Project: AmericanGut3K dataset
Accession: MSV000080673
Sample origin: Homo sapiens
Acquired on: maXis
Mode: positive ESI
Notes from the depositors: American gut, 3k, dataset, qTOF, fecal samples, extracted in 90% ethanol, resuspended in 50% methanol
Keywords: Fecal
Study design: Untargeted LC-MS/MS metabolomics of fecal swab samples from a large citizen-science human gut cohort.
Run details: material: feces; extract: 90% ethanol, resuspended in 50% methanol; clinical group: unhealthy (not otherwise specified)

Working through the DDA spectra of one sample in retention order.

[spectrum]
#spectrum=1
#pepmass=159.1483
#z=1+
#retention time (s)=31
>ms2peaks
• 86.0612 15
• 86.0964 146 = C5H12N+ (*CCCCCN)
• 87.0977 10
• 98.0597 9
• 100.1109 5
• 103.1229 32 = C5H15N2+ (*NCCCCCN)
• 113.0591 8
• 114.1255 9
• 142.0853 11
• 142.1218 177 = C8H16NO+ (loss of NH3)
• 159.1482 999 = C8H19N2O+ (precursor)
ID: [M+H]+ of C8H18N2O: C3:0 Cadaverine, CCC(=O)NCCCCCN. Likely class: Carboxylic acids and derivatives. (p = 0.95).
Possible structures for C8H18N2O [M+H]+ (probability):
C3:0 Cadaverine, CCC(=O)NCCCCCN, p=0.95
none of these, p=0.05

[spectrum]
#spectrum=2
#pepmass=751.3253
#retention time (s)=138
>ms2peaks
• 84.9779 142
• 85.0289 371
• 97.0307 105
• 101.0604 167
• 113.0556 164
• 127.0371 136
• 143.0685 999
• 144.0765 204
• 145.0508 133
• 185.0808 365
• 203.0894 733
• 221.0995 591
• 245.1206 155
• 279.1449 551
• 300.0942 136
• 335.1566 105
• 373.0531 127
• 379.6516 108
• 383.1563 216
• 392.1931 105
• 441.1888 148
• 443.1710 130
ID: No annotation.

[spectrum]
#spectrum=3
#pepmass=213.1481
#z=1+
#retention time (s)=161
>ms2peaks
• 80.0558 110
• 83.0478 120 = C5H7O+
• 93.0682 104
• 107.0837 79
• 118.0725 63
• 125.0571 110
• 131.0854 88 = C10H11+ (loss of C2H10O3)
• 133.0989 82
• 135.0939 107
• 135.1156 999 = C10H15+ (loss of C2H6O3)
• 136.1257 88
• 143.9963 95
• 149.1345 113
• 156.0663 79
• 159.1145 63
• 177.0170 91
• 178.0501 79
• 178.1291 82
• 191.0567 98
• 195.1374 460 = C12H19O2+ (loss of H2O)
• 198.0520 76
• 213.1469 343 = C12H21O3+ (precursor)
ID: C12H21O3+; most likely C12H20O3 as [M+H]+. No structure assigned. (p = 0.90).
Possible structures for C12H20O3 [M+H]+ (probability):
Dihydrojasmonic Acid, CCCCCC1C(=O)CCC1CC(=O)O, p=0.26
cucurbic acid, CCC=CCC1C(O)CCC1CC(=O)O, p=0.06
none of these, p=0.68

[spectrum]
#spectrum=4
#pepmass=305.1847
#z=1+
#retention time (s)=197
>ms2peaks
• 95.0853 63 = C7H11+
• 108.0805 48 = C7H10N+
• 120.0802 76 = C8H10N+
• 121.0872 33
• 124.0748 142 = C7H10NO+
• 138.0910 226 = C8H12NO+
• 162.0895 44
• 166.0849 295 = C9H12NO2+
• 167.0901 42
• 168.1002 80 = C9H14NO2+
• 180.1007 999 = C10H14NO2+
• 181.1041 113
• 245.1638 256 = C15H21N2O+ (loss of C2H4O2)
• 246.1656 37
• 305.1850 611 = C17H25N2O3+ (precursor)
ID: The ion is C17H25N2O3+. (p = 0.98)

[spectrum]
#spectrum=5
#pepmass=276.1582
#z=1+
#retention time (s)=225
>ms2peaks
• 84.0809 10 = C5H10N+
• 86.0958 67 = C5H12N+
• 112.0761 19 = C6H10NO+
• 123.0433 255 = C7H7O2+
• 124.0467 21
• 128.1065 11 = C7H14NO+
• 131.0474 8
• 138.0905 141 = C8H12NO+
• 139.0920 13
• 149.0592 24 = C9H9O2+
• 153.1140 24
• 154.1217 40 = C9H16NO+
• 163.0762 9
• 191.0686 9 = C11H11O3+ (loss of C5H11N)
• 276.1583 999 = C16H22NO3+ (precursor)
ID: Level 3: related to the [M+H]+ ion of Piperanine, O=C(C=CCCc1ccc2c(c1)OCO2)N1CCCCC1, with -C (-12.0000 Da). Likely C16H21NO3, observed as [M+H]+.

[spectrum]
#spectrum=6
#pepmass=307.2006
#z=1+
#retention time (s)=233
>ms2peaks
• 122.0957 299 = C8H12N+
• 126.0906 62 = C7H12NO+
• 164.1064 88 = C10H14NO+
• 182.1166 999 = C10H16NO2+
• 183.1198 104
• 247.1799 187 = C15H23N2O+ (loss of C2H4O2)
• 289.1903 42 = C17H25N2O2+ (loss of H2O)
• 307.2006 516 = C17H27N2O3+ (precursor)
ID: Best ion formula, uncertain: C17H27N2O3+. (p = 0.51)

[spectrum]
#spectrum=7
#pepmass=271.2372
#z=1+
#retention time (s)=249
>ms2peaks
• 84.0799 32 = C5H10N+
• 86.0783 30
• 86.0951 111 = C5H12N+
• 87.1012 32
• 103.1199 23
• 123.0915 23
• 127.1105 32 = C8H15O+
• 128.1059 279 = C7H14NO+
• 132.0886 28
• 145.1328 680 = C7H17N2O+
• 146.1396 62
• 150.0653 25
• 211.1221 30
• 212.1997 45 = C13H26NO+ (loss of C2H5NO)
• 229.1533 23
• 229.2264 32 = C13H29N2O+ (loss of C2H2O)
• 230.2343 41
• 239.1770 23
• 250.1306 23
• 253.2188 28
• 255.1562 49
• 271.2372 999 = C15H31N2O2+ (precursor)
ID: C15H31N2O2+; most likely C15H30N2O2 as [M+H]+. No structure assigned. (p = 0.94).
Possible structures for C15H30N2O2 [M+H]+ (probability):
CCCCCCCC(=O)NCCCCCNC(C)=O (in silico), p=0.22
none of these, p=0.78

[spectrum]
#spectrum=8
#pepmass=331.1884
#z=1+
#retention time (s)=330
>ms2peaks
• 95.0844 103
• 149.0585 60 = C9H9O2+
• 183.0770 46
• 191.1070 90
• 203.1073 66
• 215.1059 523 = C14H15O2+
• 216.1085 85
• 217.1135 82
• 225.1265 134 = C16H17O+
• 227.1051 55
• 229.1208 54 = C15H17O2+
• 239.1719 53
• 243.1366 158 = C16H19O2+ (loss of C4H8O2)
• 245.1530 88 = C16H21O2+ (loss of C4H6O2)
• 257.1881 56 = C18H25O+ (loss of C2H2O3)
• 267.1732 345 = C19H23O+ (loss of CH2O2 + H2O)
• 275.1237 63
• 285.1837 999 = C19H25O2+ (loss of CH2O2)
• 286.1865 156
• 303.1924 164 = C19H27O3+ (loss of CO)
• 304.1974 50
• 331.1902 729 = C20H27O4+ (precursor)
ID: C20H26O4, [M+H]+: carnosol or an isomer (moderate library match). CC(C)c1cc2c(c(O)c1O)C13CCCC(C)(C)C1CC2OC3=O

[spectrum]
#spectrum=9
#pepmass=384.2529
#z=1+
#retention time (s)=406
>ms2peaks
• 81.0689 38 = C6H9+
• 86.0956 51 = C5H12N+
• 95.0872 27
• 117.0712 26
• 123.0443 18 = C7H7O2+
• 128.1060 19 = C7H14NO+
• 131.0475 85
• 135.0431 574 = C8H7O2+
• 136.0468 33
• 147.1160 23
• 149.0581 30 = C9H9O2+
• 161.0588 69 = C10H9O2+
• 173.0581 28 = C11H9O2+
• 175.0746 39 = C11H11O2+
• 187.0756 38
• 188.0792 18
• 189.0928 18
• 283.1689 45 = C19H23O2+
• 311.1566 32
• 384.2516 999 = C24H34NO3+ (precursor)
ID: Level 3: C24H33NO3 | [M+H]+ | guineensine or isomer | CC(C)CNC(=O)C=CC=CCCCCCCC=Cc1ccc2c(c1)OCO2 The spectrum does not place double bonds or branches.

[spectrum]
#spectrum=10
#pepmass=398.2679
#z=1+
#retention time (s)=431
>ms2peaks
• 84.0814 38
• 86.0975 78
• 95.0937 22
• 98.0933 22
• 112.0714 44
• 115.0743 32 = C6H11O2+
• 131.0502 20
• 135.0443 318 = C8H7O2+
• 136.0462 46
• 146.1109 24
• 149.1308 60 = C11H17+
• 156.1786 25
• 191.1802 28
• 192.8170 23
• 203.1277 20
• 275.1210 28
• 276.2276 22
• 310.3075 22
• 313.1769 87 = C20H25O3+ (loss of C5H11N)
• 377.0010 27
• 388.7592 21
• 398.2681 999 = C25H36NO3+ (precursor)
ID: The ion is C25H36NO3+. Likely class: Benzodioxoles. (p = 0.92)

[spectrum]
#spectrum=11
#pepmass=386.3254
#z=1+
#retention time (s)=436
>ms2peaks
• 85.0974 68
• 95.0843 145 = C7H11+
• 104.0570 95
• 109.1051 90
• 111.1247 104
• 120.0647 999 = C4H10NO3+
• 143.9921 80
• 167.0779 90
• 185.1539 70
• 211.2062 82
• 220.1306 70
• 266.2875 175
• 284.2941 371 = C18H38NO+
• 286.3199 87
• 295.2470 112
• 298.3112 80
• 350.3560 73
• 368.3505 834
• 369.3575 131
• 371.2336 68
• 384.2781 92
• 386.3244 286 = C22H44NO4+ (precursor)
ID: The ion is C22H44NO4+. (p = 0.98)

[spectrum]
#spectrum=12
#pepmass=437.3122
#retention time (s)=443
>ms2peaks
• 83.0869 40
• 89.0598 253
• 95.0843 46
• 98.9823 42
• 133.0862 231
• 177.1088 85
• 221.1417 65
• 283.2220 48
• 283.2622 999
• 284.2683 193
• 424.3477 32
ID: Unknown.
